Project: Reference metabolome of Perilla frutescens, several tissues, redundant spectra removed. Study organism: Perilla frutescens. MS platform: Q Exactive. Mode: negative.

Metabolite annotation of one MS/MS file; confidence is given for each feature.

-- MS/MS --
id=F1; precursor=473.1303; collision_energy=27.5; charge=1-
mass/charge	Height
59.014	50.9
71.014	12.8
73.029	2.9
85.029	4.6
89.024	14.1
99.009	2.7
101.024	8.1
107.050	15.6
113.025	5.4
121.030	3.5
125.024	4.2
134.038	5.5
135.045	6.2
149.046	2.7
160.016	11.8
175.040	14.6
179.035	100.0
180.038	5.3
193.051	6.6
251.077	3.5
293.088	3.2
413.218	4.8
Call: C20H25O13-; most likely C20H26O13 as [M-H]-. No structure assigned.
Assigned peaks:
193.051 C10H9O4-
179.035 C9H7O4-
175.040 C10H7O3-
135.045 C8H7O2-
125.024 C6H5O3-
113.025 C5H5O3-
107.050 C7H7O-
101.024 C4H5O3-
89.024 C3H5O3-
85.029 C4H5O2-
71.014 C3H3O2-
59.014 C2H3O2-

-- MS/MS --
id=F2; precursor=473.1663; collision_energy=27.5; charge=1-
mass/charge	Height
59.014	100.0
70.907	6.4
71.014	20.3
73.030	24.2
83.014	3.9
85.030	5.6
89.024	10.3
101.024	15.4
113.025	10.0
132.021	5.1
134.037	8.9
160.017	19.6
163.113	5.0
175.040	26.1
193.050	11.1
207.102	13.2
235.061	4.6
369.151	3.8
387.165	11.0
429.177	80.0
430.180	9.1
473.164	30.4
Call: C21H29O12-; most likely C21H30O12 as [M-H]-. No structure assigned.
Assigned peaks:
473.164 precursor
429.177 C20H29O10- (loss of CO2)
235.061 C12H11O5-
207.102 C12H15O3-
193.050 C10H9O4-
175.040 C10H7O3-
163.113 C11H15O-
113.025 C5H5O3-
101.024 C4H5O3-
89.024 C3H5O3-
85.030 C4H5O2-
73.030 C3H5O2-
71.014 C3H3O2-
59.014 C2H3O2-

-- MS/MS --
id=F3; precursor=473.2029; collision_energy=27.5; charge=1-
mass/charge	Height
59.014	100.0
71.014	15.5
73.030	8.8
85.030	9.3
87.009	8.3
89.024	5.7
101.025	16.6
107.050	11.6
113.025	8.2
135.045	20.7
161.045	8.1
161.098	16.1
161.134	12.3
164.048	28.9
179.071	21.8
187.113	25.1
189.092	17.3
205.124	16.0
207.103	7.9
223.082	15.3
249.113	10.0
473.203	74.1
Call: C22H33O11-; most likely C22H34O11 as [M-H]-. No structure assigned.
Assigned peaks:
473.203 precursor
223.082 C8H15O7-
207.103 C12H15O3-
205.124 C13H17O2-
189.092 C12H13O2-
187.113 C13H15O-
179.071 C10H11O3-
164.048 C9H8O3-•
161.134 C12H17-
161.098 C11H13O-
161.045 C6H9O5-
135.045 C8H7O2-
113.025 C5H5O3-
107.050 C7H7O-
101.025 C4H5O3-
89.024 C3H5O3-
87.009 C3H3O3-
85.030 C4H5O2-
73.030 C3H5O2-
71.014 C3H3O2-
59.014 C2H3O2-

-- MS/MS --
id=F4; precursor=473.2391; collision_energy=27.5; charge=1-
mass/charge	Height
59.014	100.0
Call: C23H37O10-; most likely C23H38O10 as [M-H]-. No structure assigned.
Assigned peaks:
59.014 C2H3O2-

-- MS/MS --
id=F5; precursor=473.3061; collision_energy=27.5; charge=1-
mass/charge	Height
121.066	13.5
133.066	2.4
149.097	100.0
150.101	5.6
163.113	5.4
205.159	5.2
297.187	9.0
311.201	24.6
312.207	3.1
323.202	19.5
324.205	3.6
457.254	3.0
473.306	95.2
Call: C32H41O3-; most likely C32H42O3 as [M-H]-. No structure assigned. Likely class: Benzene and substituted derivatives.
Assigned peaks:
473.306 precursor
323.202 C22H27O2-
311.201 C21H27O2-
297.187 C20H25O2-
163.113 C11H15O-
149.097 C10H13O-
121.066 C8H9O-
Possible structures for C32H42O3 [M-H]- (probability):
0.39 CC(C)(C)c1ccc(O)c(Cc2cc(C(C)(C)C)cc(Cc3cc(C(C)(C)C)ccc3O)c2O)c1
0.04 CC(C)(C)c1ccc(Cc2cc(C(C)(C)C)cc(Cc3ccc(C(C)(C)C)cc3O)c2O)c(O)c1
0.57 not listed

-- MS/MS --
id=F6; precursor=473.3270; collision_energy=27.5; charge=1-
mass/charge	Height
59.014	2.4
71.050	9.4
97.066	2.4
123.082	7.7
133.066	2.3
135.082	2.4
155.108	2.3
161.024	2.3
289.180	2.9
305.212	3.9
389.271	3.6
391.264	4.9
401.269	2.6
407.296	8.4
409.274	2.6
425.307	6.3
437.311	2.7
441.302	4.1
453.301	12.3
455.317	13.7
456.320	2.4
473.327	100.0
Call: C29H45O5-; most likely C29H46O5 as [M-H]-. No structure assigned.
Assigned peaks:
473.327 precursor
455.317 C29H43O4- (loss of H2O)
441.302 C28H41O4- (loss of CH4O)
425.307 C28H41O3- (loss of CH4O2)
407.296 C28H39O2- (loss of CH6O3)
389.271 C24H37O4- (loss of C5H8O)
305.212 C19H29O3-
161.024 C9H5O3-
155.108 C9H15O2-
135.082 C9H11O-
133.066 C9H9O-
123.082 C8H11O-
97.066 C6H9O-
71.050 C4H7O-
59.014 C2H3O2-

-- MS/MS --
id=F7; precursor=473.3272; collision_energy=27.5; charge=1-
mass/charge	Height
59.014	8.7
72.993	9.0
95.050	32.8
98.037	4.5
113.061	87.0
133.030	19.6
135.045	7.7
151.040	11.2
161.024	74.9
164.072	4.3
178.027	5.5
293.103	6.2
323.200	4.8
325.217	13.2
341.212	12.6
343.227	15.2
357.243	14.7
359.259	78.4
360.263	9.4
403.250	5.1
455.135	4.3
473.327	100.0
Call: Ion formula C29H45O5-; adduct and structure open.
Assigned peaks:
473.327 precursor
403.250 C24H35O5- (loss of C5H10)
359.259 C23H35O3-
161.024 C9H5O3-
151.040 C8H7O3-
135.045 C8H7O2-
133.030 C8H5O2-
113.061 C6H9O2-
95.050 C6H7O-
72.993 C2HO3-
59.014 C2H3O2-

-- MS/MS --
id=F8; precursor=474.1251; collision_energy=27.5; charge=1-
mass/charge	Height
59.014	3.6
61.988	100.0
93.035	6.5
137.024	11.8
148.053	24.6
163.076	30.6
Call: The ion is best explained as C19H24NO13-.
Assigned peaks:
163.076 C10H11O2-
148.053 C9H8O2-•
137.024 C7H5O3-
93.035 C6H5O-

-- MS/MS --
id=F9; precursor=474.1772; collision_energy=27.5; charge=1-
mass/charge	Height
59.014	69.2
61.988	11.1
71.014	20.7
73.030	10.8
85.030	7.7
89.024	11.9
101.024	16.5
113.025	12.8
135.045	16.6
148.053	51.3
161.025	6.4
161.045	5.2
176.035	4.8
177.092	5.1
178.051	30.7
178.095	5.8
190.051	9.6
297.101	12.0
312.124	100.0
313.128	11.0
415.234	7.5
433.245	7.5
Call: Ion formula C24H28NO9-; adduct and structure open. Likely class: Organooxygen compounds.
Assigned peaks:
312.124 C18H18NO4-
297.101 C17H15NO4-•
190.051 C10H8NO3-
178.051 C9H8NO3-
177.092 C11H13O2-
176.035 C9H6NO3-
161.025 C9H5O3-
148.053 C9H8O2-•
135.045 C8H7O2-
113.025 C5H5O3-
101.024 C4H5O3-
89.024 C3H5O3-
85.030 C4H5O2-
73.030 C3H5O2-
71.014 C3H3O2-
59.014 C2H3O2-

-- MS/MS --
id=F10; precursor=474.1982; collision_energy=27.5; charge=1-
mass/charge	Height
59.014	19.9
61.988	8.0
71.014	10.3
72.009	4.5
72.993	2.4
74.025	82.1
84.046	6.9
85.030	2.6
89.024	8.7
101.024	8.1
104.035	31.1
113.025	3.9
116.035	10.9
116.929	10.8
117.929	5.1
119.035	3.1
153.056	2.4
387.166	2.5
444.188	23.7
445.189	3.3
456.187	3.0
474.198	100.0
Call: C21H32NO11-; most likely C21H33NO11 as [M-H]-. No structure assigned.
Assigned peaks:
474.198 precursor
444.188 C20H30NO10- (loss of CH2O)
116.035 C4H6NO3-
113.025 C5H5O3-
104.035 C3H6NO3-
101.024 C4H5O3-
89.024 C3H5O3-
84.046 C4H6NO-
74.025 C2H4NO2-
72.009 C2H2NO2-
71.014 C3H3O2-
59.014 C2H3O2-
Possible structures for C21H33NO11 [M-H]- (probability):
0.23 O=C(CC1CCC(=O)C1CC=CCCOC1OC(CO)C(O)C(O)C1O)NC(CO)C(=O)O (in silico)
0.77 not listed

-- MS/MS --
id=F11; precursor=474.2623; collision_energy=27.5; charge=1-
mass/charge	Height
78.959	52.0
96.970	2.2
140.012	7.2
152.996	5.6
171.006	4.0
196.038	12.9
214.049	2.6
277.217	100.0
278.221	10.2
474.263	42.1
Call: lysophosphatidylethanolamine; LPE 18:3; C23H42NO7P; [M-H]-.
Assigned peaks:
474.263 precursor
277.217 C18H29O2-
196.038 C5H11NO5P-
171.006 C3H8O6P-
152.996 C3H6O5P-
140.012 C2H7NO4P-
78.959 O3P-

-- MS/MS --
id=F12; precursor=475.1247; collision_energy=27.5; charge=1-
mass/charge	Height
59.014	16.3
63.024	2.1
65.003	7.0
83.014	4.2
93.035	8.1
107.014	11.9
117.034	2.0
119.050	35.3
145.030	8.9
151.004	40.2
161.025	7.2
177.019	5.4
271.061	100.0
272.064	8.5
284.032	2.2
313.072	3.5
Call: C23H23O11-; most likely C23H24O11 as [M-H]-. No structure assigned. Likely class: Flavonoids.
Assigned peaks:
271.061 C15H11O5-
177.019 C9H5O4-
161.025 C9H5O3-
145.030 C9H5O2-
119.050 C8H7O-
93.035 C6H5O-
83.014 C4H3O2-
65.003 C4HO-
59.014 C2H3O2-

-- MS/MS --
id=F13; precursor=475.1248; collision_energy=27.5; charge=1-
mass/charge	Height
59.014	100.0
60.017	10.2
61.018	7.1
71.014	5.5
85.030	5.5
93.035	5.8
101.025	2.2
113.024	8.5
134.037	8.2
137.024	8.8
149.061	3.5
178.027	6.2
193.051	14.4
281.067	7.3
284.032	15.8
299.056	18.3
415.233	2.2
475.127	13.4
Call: Best ion formula, uncertain: C23H23O11-.
Assigned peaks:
475.127 precursor
299.056 C16H11O6-
284.032 C15H8O6-•
281.067 C13H13O7-
193.051 C10H9O4-
137.024 C7H5O3-
113.024 C5H5O3-
93.035 C6H5O-
85.030 C4H5O2-
71.014 C3H3O2-
59.014 C2H3O2-

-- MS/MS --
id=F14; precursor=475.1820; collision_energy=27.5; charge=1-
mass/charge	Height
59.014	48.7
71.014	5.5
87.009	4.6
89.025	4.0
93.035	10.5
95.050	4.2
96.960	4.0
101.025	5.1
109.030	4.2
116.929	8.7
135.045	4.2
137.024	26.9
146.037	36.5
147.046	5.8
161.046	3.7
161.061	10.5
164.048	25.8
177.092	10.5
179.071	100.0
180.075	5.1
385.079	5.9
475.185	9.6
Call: Ion formula C21H31O12-; adduct and structure open.
Assigned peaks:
475.185 precursor
179.071 C10H11O3-
177.092 C11H13O2-
164.048 C9H8O3-•
161.061 C10H9O2-
147.046 C9H7O2-
146.037 C9H6O2-•
137.024 C7H5O3-
135.045 C8H7O2-
109.030 C6H5O2-
101.025 C4H5O3-
95.050 C6H7O-
93.035 C6H5O-
89.025 C3H5O3-
87.009 C3H3O3-
71.014 C3H3O2-
59.014 C2H3O2-

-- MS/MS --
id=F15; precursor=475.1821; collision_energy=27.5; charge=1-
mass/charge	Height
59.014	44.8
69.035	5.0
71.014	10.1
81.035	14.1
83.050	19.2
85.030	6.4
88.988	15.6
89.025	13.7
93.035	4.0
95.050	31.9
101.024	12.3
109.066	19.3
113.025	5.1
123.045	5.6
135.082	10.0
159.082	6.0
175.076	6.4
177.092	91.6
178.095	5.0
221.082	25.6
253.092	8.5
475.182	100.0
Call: Ion formula C21H31O12-; adduct and structure open.
Assigned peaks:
475.182 precursor
221.082 C12H13O4-
177.092 C11H13O2-
175.076 C11H11O2-
159.082 C11H11O-
135.082 C9H11O-
123.045 C7H7O2-
113.025 C5H5O3-
109.066 C7H9O-
101.024 C4H5O3-
95.050 C6H7O-
93.035 C6H5O-
89.025 C3H5O3-
88.988 C2HO4-
85.030 C4H5O2-
83.050 C5H7O-
81.035 C5H5O-
71.014 C3H3O2-
69.035 C4H5O-
59.014 C2H3O2-

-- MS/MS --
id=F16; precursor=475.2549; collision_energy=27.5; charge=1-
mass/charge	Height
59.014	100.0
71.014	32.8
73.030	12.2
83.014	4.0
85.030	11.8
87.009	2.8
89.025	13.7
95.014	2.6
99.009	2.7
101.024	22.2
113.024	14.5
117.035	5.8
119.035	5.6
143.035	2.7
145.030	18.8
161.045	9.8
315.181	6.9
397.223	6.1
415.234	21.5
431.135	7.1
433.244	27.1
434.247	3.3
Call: Ion formula C23H39O10-; adduct and structure open.
Assigned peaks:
433.244 C21H37O9- (loss of C2H2O)
415.234 C21H35O8- (loss of C2H4O2)
397.223 C21H33O7- (loss of C2H6O3)
161.045 C6H9O5-
145.030 C9H5O2-
119.035 C4H7O4-
117.035 C8H5O-
113.024 C5H5O3-
101.024 C4H5O3-
89.025 C3H5O3-
85.030 C4H5O2-
83.014 C4H3O2-
73.030 C3H5O2-
71.014 C3H3O2-
59.014 C2H3O2-

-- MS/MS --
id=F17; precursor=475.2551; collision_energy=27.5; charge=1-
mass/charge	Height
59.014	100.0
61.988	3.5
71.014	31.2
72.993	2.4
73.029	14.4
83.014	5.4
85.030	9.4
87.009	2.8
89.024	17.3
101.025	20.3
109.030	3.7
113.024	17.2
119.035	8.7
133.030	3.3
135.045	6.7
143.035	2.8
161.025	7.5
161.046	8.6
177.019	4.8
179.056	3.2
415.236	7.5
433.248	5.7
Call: Ion formula C23H39O10-; adduct and structure open.
Assigned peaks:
415.236 C21H35O8- (loss of C2H4O2)
177.019 C9H5O4-
161.046 C6H9O5-
161.025 C9H5O3-
135.045 C8H7O2-
119.035 C4H7O4-
113.024 C5H5O3-
101.025 C4H5O3-
89.024 C3H5O3-
85.030 C4H5O2-
83.014 C4H3O2-
73.029 C3H5O2-
71.014 C3H3O2-
59.014 C2H3O2-

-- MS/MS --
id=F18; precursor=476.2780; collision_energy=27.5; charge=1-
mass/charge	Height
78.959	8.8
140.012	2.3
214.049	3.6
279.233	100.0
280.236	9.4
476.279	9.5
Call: Fragments are those of a lysophosphatidylethanolamine. Mass fits LPE 18:2, C23H44NO7P, as [M-H]-.
Assigned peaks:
476.279 precursor
279.233 C18H31O2-
78.959 O3P-

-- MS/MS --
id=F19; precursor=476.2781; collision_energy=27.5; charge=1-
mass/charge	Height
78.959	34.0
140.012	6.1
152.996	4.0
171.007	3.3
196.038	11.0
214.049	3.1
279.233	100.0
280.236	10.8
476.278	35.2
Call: Level 3: LPE 18:2 | C23H44NO7P | [M-H]-.
Assigned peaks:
476.278 precursor
279.233 C18H31O2-
196.038 C5H11NO5P-
152.996 C3H6O5P-
140.012 C2H7NO4P-
78.959 O3P-

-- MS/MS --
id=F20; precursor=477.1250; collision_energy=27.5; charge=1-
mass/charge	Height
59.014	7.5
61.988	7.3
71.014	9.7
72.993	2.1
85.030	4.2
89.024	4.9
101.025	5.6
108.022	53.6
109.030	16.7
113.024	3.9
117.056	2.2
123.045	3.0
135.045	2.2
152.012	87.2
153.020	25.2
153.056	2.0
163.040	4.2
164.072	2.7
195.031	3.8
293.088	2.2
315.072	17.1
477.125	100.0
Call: Ion formula C19H25O14-; adduct and structure open. Likely class: Organooxygen compounds.
Assigned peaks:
477.125 precursor
315.072 C13H15O9-
195.031 C9H7O5-
163.040 C9H7O3-
153.020 C7H5O4-
152.012 C7H4O4-•
113.024 C5H5O3-
109.030 C6H5O2-
108.022 C6H4O2-•
101.025 C4H5O3-
89.024 C3H5O3-
85.030 C4H5O2-
71.014 C3H3O2-
59.014 C2H3O2-

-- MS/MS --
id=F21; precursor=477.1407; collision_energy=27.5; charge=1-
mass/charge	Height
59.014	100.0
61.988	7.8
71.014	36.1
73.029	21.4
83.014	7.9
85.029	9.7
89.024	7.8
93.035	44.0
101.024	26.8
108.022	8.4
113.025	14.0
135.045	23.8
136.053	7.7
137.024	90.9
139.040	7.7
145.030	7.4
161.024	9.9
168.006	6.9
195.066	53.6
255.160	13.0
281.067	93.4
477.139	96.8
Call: Ion formula C23H25O11-; adduct and structure open.
Assigned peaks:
477.139 precursor
281.067 C13H13O7-
195.066 C10H11O4-
161.024 C9H5O3-
145.030 C9H5O2-
139.040 C7H7O3-
137.024 C7H5O3-
135.045 C8H7O2-
113.025 C5H5O3-
101.024 C4H5O3-
93.035 C6H5O-
89.024 C3H5O3-
85.029 C4H5O2-
83.014 C4H3O2-
73.029 C3H5O2-
71.014 C3H3O2-
59.014 C2H3O2-

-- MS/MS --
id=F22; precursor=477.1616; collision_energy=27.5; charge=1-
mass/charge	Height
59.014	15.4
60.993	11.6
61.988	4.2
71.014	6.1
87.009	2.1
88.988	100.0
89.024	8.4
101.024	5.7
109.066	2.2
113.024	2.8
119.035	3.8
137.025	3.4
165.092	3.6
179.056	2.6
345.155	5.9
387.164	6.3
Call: Ion formula C20H29O13-; adduct and structure open.
Assigned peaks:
101.024 C4H5O3-
89.024 C3H5O3-
88.988 C2HO4-
71.014 C3H3O2-
60.993 CHO3-
59.014 C2H3O2-

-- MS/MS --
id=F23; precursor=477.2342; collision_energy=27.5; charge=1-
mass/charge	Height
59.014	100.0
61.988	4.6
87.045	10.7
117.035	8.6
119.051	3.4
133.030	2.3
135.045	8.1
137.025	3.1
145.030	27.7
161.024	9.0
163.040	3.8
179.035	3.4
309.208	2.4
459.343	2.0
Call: Best ion formula, uncertain: C22H37O11-.
Assigned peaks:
161.024 C9H5O3-
145.030 C9H5O2-
135.045 C8H7O2-
117.035 C8H5O-
87.045 C4H7O2-
59.014 C2H3O2-

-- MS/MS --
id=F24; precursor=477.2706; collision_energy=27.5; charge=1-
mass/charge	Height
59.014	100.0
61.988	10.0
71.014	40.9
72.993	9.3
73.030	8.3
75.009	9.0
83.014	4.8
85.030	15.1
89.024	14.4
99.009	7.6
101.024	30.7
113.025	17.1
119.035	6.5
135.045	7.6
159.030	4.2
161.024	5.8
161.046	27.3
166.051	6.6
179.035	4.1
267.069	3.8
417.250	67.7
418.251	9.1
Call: Ion formula C23H41O10-; adduct and structure open. Likely class: Prenol lipids.
Assigned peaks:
417.250 C21H37O8- (loss of C2H4O2)
179.035 C9H7O4-
161.046 C6H9O5-
161.024 C9H5O3-
159.030 C6H7O5-
135.045 C8H7O2-
119.035 C4H7O4-
113.025 C5H5O3-
101.024 C4H5O3-
99.009 C4H3O3-
89.024 C3H5O3-
85.030 C4H5O2-
83.014 C4H3O2-
75.009 C2H3O3-
73.030 C3H5O2-
72.993 C2HO3-
71.014 C3H3O2-
59.014 C2H3O2-

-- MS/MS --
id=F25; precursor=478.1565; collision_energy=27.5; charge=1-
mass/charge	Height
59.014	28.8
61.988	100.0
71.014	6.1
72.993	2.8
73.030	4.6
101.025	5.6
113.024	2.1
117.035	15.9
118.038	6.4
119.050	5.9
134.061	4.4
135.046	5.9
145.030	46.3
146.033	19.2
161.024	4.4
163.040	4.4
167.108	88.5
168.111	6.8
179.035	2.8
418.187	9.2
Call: The ion is best explained as C19H28NO13-.
Assigned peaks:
167.108 C10H15O2-
163.040 C9H7O3-
161.024 C9H5O3-
145.030 C9H5O2-
135.046 C8H7O2-
134.061 C8H8NO-
119.050 C8H7O-
117.035 C8H5O-
101.025 C4H5O3-
73.030 C3H5O2-
71.014 C3H3O2-
59.014 C2H3O2-
